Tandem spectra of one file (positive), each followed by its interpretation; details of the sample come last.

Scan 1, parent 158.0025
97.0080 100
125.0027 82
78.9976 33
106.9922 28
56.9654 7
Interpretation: No annotation. RT 6.4 min.

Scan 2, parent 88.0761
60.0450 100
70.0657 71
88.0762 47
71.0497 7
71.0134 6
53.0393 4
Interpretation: Likely formula C4H9NO ([M+H]+, ion C4H10NO+). (p = 0.91). RT 6.4 min.
Peak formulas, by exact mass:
m/z 53.0393 C4H5+
m/z 60.0450 C2H6NO+
m/z 70.0657 C4H8N+
m/z 71.0497 C4H7O+
m/z 88.0762 C4H10NO+ precursor
Candidates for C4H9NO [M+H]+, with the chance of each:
0.41 N-ethylacetamide, CCNC(C)=O
0.06 3-methylazetidin-2-ol, CC1CNC1O
0.06 1-methylazetidin-2-ol, CN1CCC1O
0.04 2-methylazetidin-2-ol, CC1(O)CCN1
0.43 not listed

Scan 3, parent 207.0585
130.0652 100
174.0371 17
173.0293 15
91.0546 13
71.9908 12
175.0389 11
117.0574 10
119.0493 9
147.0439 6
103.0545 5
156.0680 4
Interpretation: Composition C10H11N2OS+; not identified further. Likely class: Indoles and derivatives. (p = 1.00). RT 6.5 min.
Peak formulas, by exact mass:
m/z 71.9908 C2H2NS+
m/z 91.0546 C7H7+
m/z 103.0545 C8H7+
m/z 117.0574 C8H7N+•
m/z 119.0493 C8H7O+
m/z 130.0652 C9H8N+
m/z 173.0293 C10H7NS+•

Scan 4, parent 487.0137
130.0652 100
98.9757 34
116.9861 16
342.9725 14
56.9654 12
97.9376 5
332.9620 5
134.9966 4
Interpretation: Unknown. RT 6.5 min.

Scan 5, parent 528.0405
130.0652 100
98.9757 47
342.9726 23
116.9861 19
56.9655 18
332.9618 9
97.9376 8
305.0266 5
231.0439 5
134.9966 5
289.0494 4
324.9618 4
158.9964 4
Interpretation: No annotation. RT 6.5 min.

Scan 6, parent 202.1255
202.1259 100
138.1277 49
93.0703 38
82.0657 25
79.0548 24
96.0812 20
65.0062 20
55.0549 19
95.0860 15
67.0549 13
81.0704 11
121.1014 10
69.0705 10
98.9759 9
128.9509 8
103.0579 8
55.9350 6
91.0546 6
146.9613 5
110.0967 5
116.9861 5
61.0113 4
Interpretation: Level 3: C10H19NOS | [M+H]+ | 9-methanesulfinylnonanenitrile or isomer | CS(=O)CCCCCCCCC#N. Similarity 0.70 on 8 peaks. RT 6.5 min.
Peak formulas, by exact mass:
m/z 79.0548 C6H7+
m/z 81.0704 C6H9+
m/z 82.0657 C5H8N+
m/z 93.0703 C7H9+
m/z 95.0860 C7H11+
m/z 96.0812 C6H10N+
m/z 121.1014 C9H13+
m/z 138.1277 C9H16N+
m/z 202.1259 C10H20NOS+ precursor

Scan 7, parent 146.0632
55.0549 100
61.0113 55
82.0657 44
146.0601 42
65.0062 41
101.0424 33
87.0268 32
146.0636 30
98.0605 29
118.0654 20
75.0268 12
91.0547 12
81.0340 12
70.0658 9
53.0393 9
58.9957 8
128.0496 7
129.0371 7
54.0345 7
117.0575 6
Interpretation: Composition C6H12NOS+; not identified further. Likely class: Sulfoxides. (p = 1.00). RT 6.5 min.
Peak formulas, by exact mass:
m/z 53.0393 C4H5+
m/z 54.0345 C3H4N+
m/z 55.0549 C4H7+
m/z 58.9957 C2H3S+
m/z 61.0113 C2H5S+
m/z 65.0062 CH5OS+
m/z 70.0658 C4H8N+
m/z 75.0268 C3H7S+
m/z 81.0340 C5H5O+
m/z 82.0657 C5H8N+
m/z 87.0268 C4H7S+
m/z 98.0605 C5H8NO+
m/z 101.0424 C5H9S+
m/z 129.0371 C6H9OS+
m/z 146.0636 C6H12NOS+ precursor

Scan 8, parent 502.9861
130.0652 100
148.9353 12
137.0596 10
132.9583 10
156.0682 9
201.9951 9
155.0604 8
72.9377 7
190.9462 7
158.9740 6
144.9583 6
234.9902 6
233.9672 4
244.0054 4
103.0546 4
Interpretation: No confident match or formula. RT 6.6 min.

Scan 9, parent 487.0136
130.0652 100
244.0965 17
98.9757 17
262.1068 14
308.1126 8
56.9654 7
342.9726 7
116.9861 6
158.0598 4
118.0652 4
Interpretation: Unassigned. RT 6.7 min.

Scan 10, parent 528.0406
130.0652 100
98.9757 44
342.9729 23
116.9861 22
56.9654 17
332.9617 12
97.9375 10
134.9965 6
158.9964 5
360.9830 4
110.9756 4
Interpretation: Not annotated. RT 6.7 min.

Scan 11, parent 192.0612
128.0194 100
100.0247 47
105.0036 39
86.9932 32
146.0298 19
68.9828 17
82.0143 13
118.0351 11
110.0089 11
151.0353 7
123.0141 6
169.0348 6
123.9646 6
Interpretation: No annotation. RT 6.7 min.

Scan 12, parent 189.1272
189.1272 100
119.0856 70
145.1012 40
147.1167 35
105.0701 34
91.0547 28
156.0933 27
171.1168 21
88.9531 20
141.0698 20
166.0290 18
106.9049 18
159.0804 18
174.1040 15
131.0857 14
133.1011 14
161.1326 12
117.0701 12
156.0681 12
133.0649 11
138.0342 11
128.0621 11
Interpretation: Composition C13H17O+; not identified further. (p = 1.00). RT 6.8 min.
Peak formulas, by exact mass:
m/z 91.0547 C7H7+
m/z 105.0701 C8H9+
m/z 117.0701 C9H9+
m/z 119.0856 C9H11+
m/z 128.0621 C10H8+•
m/z 131.0857 C10H11+
m/z 133.0649 C9H9O+
m/z 133.1011 C10H13+
m/z 141.0698 C11H9+
m/z 145.1012 C11H13+
m/z 147.1167 C11H15+
m/z 156.0933 C12H12+•
m/z 159.0804 C11H11O+
m/z 161.1326 C12H17+
m/z 171.1168 C13H15+
m/z 174.1040 C12H14O+•
m/z 189.1272 C13H17O+ precursor

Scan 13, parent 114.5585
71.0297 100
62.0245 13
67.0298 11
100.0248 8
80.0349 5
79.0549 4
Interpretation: Not annotated. RT 6.8 min.

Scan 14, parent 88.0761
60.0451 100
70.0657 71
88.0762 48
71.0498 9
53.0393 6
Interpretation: Likely formula C4H9NO ([M+H]+, ion C4H10NO+). (p = 0.91). RT 6.9 min.
Peak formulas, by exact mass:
m/z 53.0393 C4H5+
m/z 60.0451 C2H6NO+
m/z 70.0657 C4H8N+
m/z 71.0498 C4H7O+
m/z 88.0762 C4H10NO+ precursor
Candidates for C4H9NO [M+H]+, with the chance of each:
0.41 N-ethylacetamide, CCNC(C)=O
0.06 3-methylazetidin-2-ol, CC1CNC1O
0.06 1-methylazetidin-2-ol, CN1CCC1O
0.04 2-methylazetidin-2-ol, CC1(O)CCN1
0.43 not listed

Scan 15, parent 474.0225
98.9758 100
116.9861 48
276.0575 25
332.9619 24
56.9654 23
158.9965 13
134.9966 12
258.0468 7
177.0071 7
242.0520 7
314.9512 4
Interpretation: Not annotated. RT 6.9 min.

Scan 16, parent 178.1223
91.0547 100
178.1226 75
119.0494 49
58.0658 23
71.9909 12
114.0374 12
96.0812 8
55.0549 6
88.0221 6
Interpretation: Composition C11H16NO+; not identified further. (p = 1.00). RT 7.0 min.
Peak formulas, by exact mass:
m/z 55.0549 C4H7+
m/z 58.0658 C3H8N+
m/z 91.0547 C7H7+
m/z 96.0812 C6H10N+
m/z 119.0494 C8H7O+
m/z 178.1226 C11H16NO+ precursor
Candidates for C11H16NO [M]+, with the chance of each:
0.09 trimethyl-(2-oxo-1-phenylethyl)azanium, C[N+](C)(C)C(C=O)c1ccccc1
0.09 (4-formylphenyl)methyl-trimethylazanium, C[N+](C)(C)Cc1ccc(C=O)cc1
0.07 trimethyl(phenacyl)azanium, C[N+](C)(C)CC(=O)c1ccccc1
0.75 not listed

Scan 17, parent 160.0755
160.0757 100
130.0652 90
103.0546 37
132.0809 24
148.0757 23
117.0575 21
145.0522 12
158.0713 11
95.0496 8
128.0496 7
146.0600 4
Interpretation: Composition C10H10NO+; not identified further. (p = 1.00). RT 7.0 min.
Peak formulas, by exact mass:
m/z 95.0496 C6H7O+
m/z 103.0546 C8H7+
m/z 117.0575 C8H7N+•
m/z 128.0496 C9H6N+
m/z 130.0652 C9H8N+
m/z 132.0809 C9H10N+
m/z 145.0522 C9H7NO+•
m/z 146.0600 C9H8NO+

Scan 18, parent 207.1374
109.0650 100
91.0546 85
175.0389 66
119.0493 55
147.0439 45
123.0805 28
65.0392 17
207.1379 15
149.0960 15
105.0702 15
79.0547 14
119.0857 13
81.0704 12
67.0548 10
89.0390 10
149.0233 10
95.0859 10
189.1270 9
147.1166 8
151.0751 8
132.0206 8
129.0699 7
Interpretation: Composition C13H19O2+; not identified further. (p = 0.99). RT 7.0 min.
Peak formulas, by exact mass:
m/z 65.0392 C5H5+
m/z 67.0548 C5H7+
m/z 79.0547 C6H7+
m/z 81.0704 C6H9+
m/z 89.0390 C7H5+
m/z 91.0546 C7H7+
m/z 95.0859 C7H11+
m/z 105.0702 C8H9+
m/z 109.0650 C7H9O+
m/z 119.0493 C8H7O+
m/z 119.0857 C9H11+
m/z 123.0805 C8H11O+
m/z 129.0699 C10H9+
m/z 147.1166 C11H15+
m/z 149.0960 C10H13O+
m/z 151.0751 C9H11O2+
m/z 189.1270 C13H17O+
m/z 207.1379 C13H19O2+ precursor

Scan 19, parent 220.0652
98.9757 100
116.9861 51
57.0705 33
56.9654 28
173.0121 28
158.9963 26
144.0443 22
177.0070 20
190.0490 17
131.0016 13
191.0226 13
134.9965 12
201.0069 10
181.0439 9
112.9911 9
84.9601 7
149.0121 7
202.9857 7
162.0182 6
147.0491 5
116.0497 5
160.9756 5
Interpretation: No annotation. RT 7.1 min.

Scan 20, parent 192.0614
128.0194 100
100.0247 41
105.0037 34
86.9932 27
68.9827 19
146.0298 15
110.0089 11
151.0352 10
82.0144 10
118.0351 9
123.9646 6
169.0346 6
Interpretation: Unknown. RT 7.2 min.

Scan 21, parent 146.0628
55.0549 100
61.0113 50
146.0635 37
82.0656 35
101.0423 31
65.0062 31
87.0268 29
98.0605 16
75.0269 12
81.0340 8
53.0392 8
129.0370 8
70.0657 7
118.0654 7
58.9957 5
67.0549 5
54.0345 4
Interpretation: Composition C6H12NOS+; not identified further. (p = 0.91). RT 7.3 min.
Peak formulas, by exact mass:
m/z 53.0392 C4H5+
m/z 54.0345 C3H4N+
m/z 55.0549 C4H7+
m/z 58.9957 C2H3S+
m/z 61.0113 C2H5S+
m/z 65.0062 CH5OS+
m/z 67.0549 C5H7+
m/z 70.0657 C4H8N+
m/z 75.0269 C3H7S+
m/z 81.0340 C5H5O+
m/z 82.0656 C5H8N+
m/z 87.0268 C4H7S+
m/z 98.0605 C5H8NO+
m/z 101.0423 C5H9S+
m/z 129.0370 C6H9OS+
m/z 146.0635 C6H12NOS+ precursor

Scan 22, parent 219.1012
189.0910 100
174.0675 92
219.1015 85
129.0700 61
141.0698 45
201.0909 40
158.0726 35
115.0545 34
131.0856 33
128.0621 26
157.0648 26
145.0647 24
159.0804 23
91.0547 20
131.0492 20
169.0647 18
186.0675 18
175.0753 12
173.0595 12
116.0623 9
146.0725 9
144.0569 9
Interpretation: Composition C13H15O3+; not identified further. May be an in-source fragment. (p = 1.00). RT 7.3 min.
Peak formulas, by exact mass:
m/z 91.0547 C7H7+
m/z 115.0545 C9H7+
m/z 128.0621 C10H8+•
m/z 129.0700 C10H9+
m/z 131.0492 C9H7O+
m/z 131.0856 C10H11+
m/z 141.0698 C11H9+
m/z 145.0647 C10H9O+
m/z 157.0648 C11H9O+
m/z 158.0726 C11H10O+•
m/z 159.0804 C11H11O+
m/z 169.0647 C12H9O+
m/z 173.0595 C11H9O2+
m/z 174.0675 C11H10O2+•
m/z 175.0753 C11H11O2+
m/z 186.0675 C12H10O2+•
m/z 189.0910 C12H13O2+
m/z 201.0909 C13H13O2+
m/z 219.1015 C13H15O3+ precursor

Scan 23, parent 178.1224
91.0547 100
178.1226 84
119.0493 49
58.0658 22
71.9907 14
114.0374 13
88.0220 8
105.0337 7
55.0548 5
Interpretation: Composition C11H16NO+; not identified further. (p = 1.00). RT 7.4 min.
Peak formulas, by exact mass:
m/z 55.0548 C4H7+
m/z 58.0658 C3H8N+
m/z 91.0547 C7H7+
m/z 105.0337 C7H5O+
m/z 119.0493 C8H7O+
m/z 178.1226 C11H16NO+ precursor
Candidates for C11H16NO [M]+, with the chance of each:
0.09 trimethyl-(2-oxo-1-phenylethyl)azanium, C[N+](C)(C)C(C=O)c1ccccc1
0.09 (4-formylphenyl)methyl-trimethylazanium, C[N+](C)(C)Cc1ccc(C=O)cc1
0.07 trimethyl(phenacyl)azanium, C[N+](C)(C)CC(=O)c1ccccc1
0.75 not listed

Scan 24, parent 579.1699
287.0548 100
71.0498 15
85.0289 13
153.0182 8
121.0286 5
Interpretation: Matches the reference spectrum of Kaempferitrin. Formula C27H30O14, ion [M+H]+, structure CC1OC(Oc2cc(O)c3c(=O)c(OC4OC(C)C(O)C(O)C4O)c(-c4ccc(O)cc4)oc3c2)C(O)C(O)C1O. Stereochemistry is not determined. RT 7.4 min.
Peak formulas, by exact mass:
m/z 71.0498 C4H7O+
m/z 85.0289 C4H5O2+
m/z 121.0286 C7H5O2+
m/z 153.0182 C7H5O4+

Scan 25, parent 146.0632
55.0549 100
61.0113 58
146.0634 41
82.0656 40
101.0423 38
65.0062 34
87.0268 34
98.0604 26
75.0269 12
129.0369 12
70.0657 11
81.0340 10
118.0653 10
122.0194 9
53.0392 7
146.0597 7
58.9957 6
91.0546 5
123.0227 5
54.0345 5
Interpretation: Composition C6H12NOS+; not identified further. (p = 1.00). RT 7.5 min.
Peak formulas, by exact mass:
m/z 53.0392 C4H5+
m/z 54.0345 C3H4N+
m/z 55.0549 C4H7+
m/z 58.9957 C2H3S+
m/z 61.0113 C2H5S+
m/z 65.0062 CH5OS+
m/z 70.0657 C4H8N+
m/z 75.0269 C3H7S+
m/z 81.0340 C5H5O+
m/z 82.0656 C5H8N+
m/z 87.0268 C4H7S+
m/z 98.0604 C5H8NO+
m/z 101.0423 C5H9S+
m/z 129.0369 C6H9OS+
m/z 146.0634 C6H12NOS+ precursor

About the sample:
Organism: Arabidopsis thaliana
Instrument: Q Exactive
This injection: setting: far-red enriched light; method: C18 reverse phase, positive ESI, Q Exactive; time: 3 h after wounding; extract: methanol-water (1:1); material: leaves; genotype: sulfotransferase 2a mutant; treatment: wounding
Project: Athaliana WT mutant 0-6h positive mode
